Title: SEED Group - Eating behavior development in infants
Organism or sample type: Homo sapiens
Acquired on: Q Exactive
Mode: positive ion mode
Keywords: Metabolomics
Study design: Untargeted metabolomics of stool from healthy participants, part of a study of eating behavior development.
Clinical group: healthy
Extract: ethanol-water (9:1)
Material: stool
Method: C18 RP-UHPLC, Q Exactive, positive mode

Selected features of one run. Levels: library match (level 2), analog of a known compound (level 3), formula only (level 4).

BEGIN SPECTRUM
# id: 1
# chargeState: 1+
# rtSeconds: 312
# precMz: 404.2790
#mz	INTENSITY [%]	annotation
81.0700	22.8
95.0855	21.7	C7H11+
107.0855	25.7	C8H11+
119.0855	24.1	C9H11+
125.0962	21.5
145.1012	62.5	C11H13+
147.1168	46.3	C11H15+
159.1170	24.0	C12H15+
199.1481	19.5	C15H19+
322.2525	100.0	C23H32N+ (CH6O4 lost)
332.2371	22.7	C24H30N+ (H8O4 lost)
350.2480	58.0	C24H32NO+ (3 H2O lost)
368.2587	60.0	C24H34NO2+ (2 H2O lost)
386.2692	21.8	C24H36NO3+ (H2O lost)
END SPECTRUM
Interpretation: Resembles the [M+H]+ spectrum of 3a-7,12-diketo-cholanic-acid (CC(CCC(=O)O)C1CCC2C3C(=O)CC4CC(O)CCC4(C)C3CC(=O)C12C, m/z 405.2636); the precursor differs by +HN -O. Likely C24H37NO4, observed as [M+H]+. The link is tentative.

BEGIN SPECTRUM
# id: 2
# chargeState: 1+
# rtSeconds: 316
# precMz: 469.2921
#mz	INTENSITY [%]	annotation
81.0700	13.6	C6H9+
83.0492	14.3	C5H7O+
93.0698	10.7	C7H9+
105.0698	38.6	C8H9+
107.0855	21.0	C8H11+
119.0855	24.7	C9H11+
145.1011	17.2	C11H13+
147.1168	100.0	C11H15+
165.1273	15.2	C11H17O+
171.1379	32.9	C10H19O2+
229.1584	13.0	C16H21O+
349.1617	26.2
409.1820	73.5
469.2945	34.9	C27H42NaO5+ precursor
END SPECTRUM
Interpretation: The ion is C27H42NaO5+. This ion alone may not settle the call. (p = 0.93)

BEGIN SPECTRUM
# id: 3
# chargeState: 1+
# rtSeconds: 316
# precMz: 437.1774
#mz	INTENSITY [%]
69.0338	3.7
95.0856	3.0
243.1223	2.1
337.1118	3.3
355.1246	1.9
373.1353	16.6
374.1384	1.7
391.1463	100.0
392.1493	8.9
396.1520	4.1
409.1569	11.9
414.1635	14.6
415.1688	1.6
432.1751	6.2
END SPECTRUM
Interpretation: Unknown.

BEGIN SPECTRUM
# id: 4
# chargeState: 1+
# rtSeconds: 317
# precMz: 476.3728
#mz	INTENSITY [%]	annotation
72.0810	73.1	C4H10N+
81.0700	24.4	C6H9+
95.0855	24.8	C7H11+
107.0855	11.4	C8H11+
109.1012	20.2	C8H13+
118.0862	74.9	C5H12NO2+
121.1011	17.2	C9H13+
135.1167	24.8	C10H15+
149.1325	25.4	C11H17+
163.1481	15.7	C12H19+
177.1273	10.3	C12H17O+
195.1378	10.7	C12H19O2+
359.2945	12.6	C24H39O2+
476.3734	100.0	C29H50NO4+ precursor
END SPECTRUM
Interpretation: Level 3: C29H49NO4 | [M+H]+ | CC(C)C(NC1CCC2(C)C(CCC3C2CCC2(C)C(C(C)CCC(=O)O)CCC32)C1)C(=O)O or isomer

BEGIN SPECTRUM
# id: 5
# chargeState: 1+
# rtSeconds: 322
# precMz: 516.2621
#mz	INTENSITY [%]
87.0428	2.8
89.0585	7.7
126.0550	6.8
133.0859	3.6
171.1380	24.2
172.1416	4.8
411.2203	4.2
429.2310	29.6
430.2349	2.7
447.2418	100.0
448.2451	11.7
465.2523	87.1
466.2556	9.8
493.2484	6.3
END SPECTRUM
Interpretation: No annotation.

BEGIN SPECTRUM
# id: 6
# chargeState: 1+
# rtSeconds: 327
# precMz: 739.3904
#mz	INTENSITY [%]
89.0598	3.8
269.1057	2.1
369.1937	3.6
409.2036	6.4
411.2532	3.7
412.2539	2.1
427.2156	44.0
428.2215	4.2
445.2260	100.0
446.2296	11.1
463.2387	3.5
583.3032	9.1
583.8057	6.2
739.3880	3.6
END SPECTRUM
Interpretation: Unassigned.

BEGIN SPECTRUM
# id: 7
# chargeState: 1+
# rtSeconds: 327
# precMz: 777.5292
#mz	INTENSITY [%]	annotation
145.1012	11.2	C11H13+
147.1168	27.3	C11H15+
161.1325	4.2	C12H17+
165.1275	5.0	C11H17O+
199.1484	4.4	C15H19+
213.1637	3.7
307.2412	9.0	C23H31+
325.2522	72.9	C23H33O+
326.2556	7.3
335.2365	8.3	C24H31O+
353.2477	20.5	C24H33O2+
371.2582	100.0	C24H35O3+
372.2614	10.6
389.2689	10.3	C24H37O4+
END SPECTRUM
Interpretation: The ion is C48H73O8+. Likely class: Steroids and steroid derivatives. (p = 1.00)

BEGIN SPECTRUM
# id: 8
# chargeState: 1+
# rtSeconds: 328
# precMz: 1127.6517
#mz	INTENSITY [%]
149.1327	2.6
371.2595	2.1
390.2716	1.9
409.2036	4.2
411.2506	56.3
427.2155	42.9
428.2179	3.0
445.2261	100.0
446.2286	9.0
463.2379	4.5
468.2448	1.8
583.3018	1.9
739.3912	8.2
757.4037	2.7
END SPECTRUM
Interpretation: No annotation.

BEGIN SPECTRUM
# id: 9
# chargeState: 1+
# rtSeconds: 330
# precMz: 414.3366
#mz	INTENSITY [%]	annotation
81.0699	3.4	C6H9+
89.0597	6.5
107.0855	4.6	C8H11+
109.1011	3.6	C8H13+
119.0855	22.7	C9H11+
121.1010	3.2	C9H13+
126.1277	3.1	C8H16N+
133.0858	3.3
149.1325	4.0	C11H17+
161.1325	10.2	C12H17+
215.1795	5.6	C16H23+
271.2051	8.7	C19H27O+
396.3266	9.1	C27H42NO+ (H2O lost)
414.3367	100.0	C27H44NO2+ precursor
END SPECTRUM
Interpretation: C27H44NO2+; most likely C27H43NO2 as [M+H]+. No structure assigned. (p = 0.92)

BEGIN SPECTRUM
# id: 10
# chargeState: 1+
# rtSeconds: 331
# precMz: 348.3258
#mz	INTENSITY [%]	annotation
58.0656	13.2	C3H8N+
60.0449	1.4
81.0699	2.0
91.0542	31.0	C7H7+
95.0855	2.3
109.1009	1.6
119.0856	73.7	C9H11+
120.0889	4.6
228.2324	9.2	C14H30NO+
230.2477	2.0
256.2635	17.6	C16H34NO+ (C7H8 lost)
269.2108	3.9
284.2584	4.7
348.3264	100.0	C23H42NO+ precursor
END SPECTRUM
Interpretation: The ion is C23H42NO+. Likely class: Benzene and substituted derivatives. (p = 0.99)

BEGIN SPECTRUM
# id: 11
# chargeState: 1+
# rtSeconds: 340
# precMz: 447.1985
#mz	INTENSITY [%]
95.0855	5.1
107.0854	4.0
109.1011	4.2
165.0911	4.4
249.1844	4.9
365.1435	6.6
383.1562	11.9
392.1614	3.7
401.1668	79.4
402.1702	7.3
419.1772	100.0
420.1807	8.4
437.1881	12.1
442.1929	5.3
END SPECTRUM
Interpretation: Not annotated.

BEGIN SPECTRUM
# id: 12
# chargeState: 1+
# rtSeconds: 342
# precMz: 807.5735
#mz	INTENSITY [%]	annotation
413.2661	11.5
414.2695	13.6
415.2816	100.0	C24H40NaO4+
416.2850	10.9
433.2924	2.3
END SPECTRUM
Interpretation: The ion is C48H80NaO8+. (p = 1.00)

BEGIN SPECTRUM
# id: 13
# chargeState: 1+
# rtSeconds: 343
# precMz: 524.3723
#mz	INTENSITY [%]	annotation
81.0700	22.2	C6H9+
93.0698	7.2	C7H9+ (*Cc1ccccc1)
95.0855	23.4	C7H11+
107.0855	10.5	C8H11+
109.1011	18.2	C8H13+
120.0807	100.0	C8H10N+ phenylalanine immonium
121.1011	15.6	C9H13+
135.1167	22.5	C10H15+
149.1324	20.6	C11H17+
163.1481	14.3	C12H19+
166.0862	77.2	C9H12NO2+ (*NC(Cc1ccccc1)C(=O)O)
195.1377	8.7	C12H19O2+
359.2945	9.2	C24H39O2+ (*C1CCC2(C)C(CCC3C2CCC2(C)C(C(C)CCC(=O)O)CCC32)C1)
524.3733	52.1	C33H50NO4+ precursor
END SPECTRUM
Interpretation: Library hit: CC(CCC(=O)O)C1CCC2C3CCC4CC(NC(Cc5ccccc5)C(=O)O)CCC4(C)C3CCC12C; C33H49NO4; [M+H]+.

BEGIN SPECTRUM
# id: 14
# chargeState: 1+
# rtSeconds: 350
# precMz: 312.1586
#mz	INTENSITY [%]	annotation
69.0701	51.8	C5H9+
71.0857	25.4	C5H11+
81.0699	42.1	C6H9+
93.0698	29.7	C7H9+
95.0856	41.4	C7H11+
97.0648	29.4	C6H9O+
109.1014	32.6	C8H13+
112.0757	100.0	C6H10NO+
141.0702	28.6	C11H9+
169.0647	62.1	C12H9O+
227.0702	95.5	C14H11O3+ (C5H11N lost)
277.2161	39.3
293.2101	32.1
295.2276	28.3
END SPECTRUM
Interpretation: C19H22NO3+; most likely C19H21NO3 as [M+H]+. No structure assigned. Likely class: Benzodioxoles. (p = 0.91).
Possible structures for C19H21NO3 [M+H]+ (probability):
- 55% Piperettine, O=C(C=CC=CC=Cc1ccc2c(c1)OCO2)N1CCCCC1
- 45% something else

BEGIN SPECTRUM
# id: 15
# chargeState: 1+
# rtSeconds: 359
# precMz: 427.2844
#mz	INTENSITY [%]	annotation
85.0648	39.1	C5H9O+
95.0855	31.6	C7H11+
97.1011	27.1	C7H13+
107.0855	24.4	C8H11+
113.0596	28.2	C6H9O2+
121.0647	92.1	C8H9O+
133.1012	39.9
147.1167	27.2	C11H15+
149.0961	24.5	C10H13O+
171.0804	30.8	C12H11O+
173.0961	34.2	C12H13O+
267.1740	100.0	C19H23O+
409.2735	93.5	C27H37O3+ (H2O lost)
427.2864	26.5	C27H39O4+ precursor
END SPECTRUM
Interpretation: C27H39O4+; most likely C27H38O4 as [M+H]+. No structure assigned. Likely class: Steroids and steroid derivatives. (p = 0.92)

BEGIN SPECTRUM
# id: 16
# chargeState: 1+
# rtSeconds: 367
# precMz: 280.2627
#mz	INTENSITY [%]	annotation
67.0545	26.0	C5H7+
69.0702	14.2	C5H9+
79.0543	8.7	C6H7+
81.0700	37.4	C6H9+
83.0856	10.2	C6H11+
93.0699	8.7	C7H9+
95.0855	34.3	C7H11+
109.1012	16.1	C8H13+
121.1012	9.2	C9H13+
123.1168	8.7	C9H15+
213.0008	9.2
224.0788	8.8
250.2527	8.3	C17H32N+ (CH2O lost)
280.2629	100.0	C18H34NO+ precursor
END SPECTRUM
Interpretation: The ion is C18H34NO+. May be an in-source fragment. (p = 0.99)

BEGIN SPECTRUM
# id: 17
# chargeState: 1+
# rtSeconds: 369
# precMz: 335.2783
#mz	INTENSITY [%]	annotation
57.0703	15.9	C4H9+
71.0858	17.8	C5H11+
85.1012	17.9	C6H13+
87.0441	1.1
89.0597	100.0
90.0630	1.5
99.1163	1.0
107.0702	7.2	C4H11O3+
133.0859	41.3
151.0964	6.6	C6H15O4+
177.1121	6.0
195.1226	37.2	C8H19O5+
END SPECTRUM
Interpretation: C18H39O5+; most likely C18H38O5 as [M+H]+. No structure assigned. Likely class: Organooxygen compounds. (p = 0.97).
Possible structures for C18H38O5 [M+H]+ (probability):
- 30% 2-[2-[2-(2-decoxyethoxy)ethoxy]ethoxy]ethanol, CCCCCCCCCCOCCOCCOCCOCCO
- 7% 2-[2-[2-[2-(3-methylnonoxy)ethoxy]ethoxy]ethoxy]ethanol, CCCCCCC(C)CCOCCOCCOCCOCCO
- 6% 2-[2-[2-[2-(8-methylnonoxy)ethoxy]ethoxy]ethoxy]ethanol, CC(C)CCCCCCCOCCOCCOCCOCCO
- 3% 2-[2-[2-[2-(7-methylnonoxy)ethoxy]ethoxy]ethoxy]ethanol, CCC(C)CCCCCCOCCOCCOCCOCCO
- 54% something else

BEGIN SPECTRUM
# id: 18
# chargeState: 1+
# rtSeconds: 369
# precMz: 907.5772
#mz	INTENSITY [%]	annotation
57.0703	3.4
62.0604	23.5	C2H8NO+
71.0858	3.4
81.0700	2.0
85.1013	2.5
95.0854	3.0
155.0103	5.8	C3H8O5P+
216.0633	2.4
282.2786	7.6	C18H36NO+
313.2730	100.0	C19H37O3+
314.2763	8.2
393.2400	5.9
436.2821	21.2
454.2927	21.6
END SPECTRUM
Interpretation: The ion is C42H89N2O14P2+. Likely class: Glycerophospholipids. (p = 0.99)

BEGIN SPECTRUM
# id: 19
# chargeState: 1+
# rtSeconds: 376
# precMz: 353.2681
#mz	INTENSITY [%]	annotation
67.0546	64.4	C5H7+
71.0858	96.8	C5H11+
81.0700	100.0	C6H9+
89.0598	82.8
93.0699	48.5	C7H9+
95.0855	99.7	C7H11+
99.0804	78.6	C6H11O+
107.0854	44.1	C8H11+
109.1013	55.2	C8H13+
121.1012	47.9	C9H13+
147.1171	49.5	C11H15+
261.2213	50.5	C18H29O+ (C3H8O3 lost)
311.1890	42.9
353.2692	52.5	C21H37O4+ precursor
END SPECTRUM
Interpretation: The ion is C21H37O4+. (p = 1.00)

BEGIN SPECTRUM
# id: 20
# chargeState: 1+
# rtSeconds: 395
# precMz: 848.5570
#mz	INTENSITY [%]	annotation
57.0704	2.2
59.0496	1.1
87.0441	5.7	C4H7O2+
89.0597	16.1	C4H9O2+
95.0856	1.9
103.0389	10.8	C4H7O3+
103.0753	1.1
131.0704	1.9
133.0859	9.4
147.0648	1.4
177.1124	2.0
227.2007	100.0	C14H27O2+
228.2040	6.3
318.1878	1.6
END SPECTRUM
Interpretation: C40H82NO17+; most likely C40H78O17 as [M+NH4]+. No structure assigned. Likely class: Carboxylic acids and derivatives. (p = 0.94).
Possible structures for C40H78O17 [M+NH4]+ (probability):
- 19% CCCCCCCCCCCC(=O)OCCOCCOCCOCCOCCOCCOCCOCCOCCOCCOCCOCCOCCOCC(=O)O (in silico)
- 81% something else
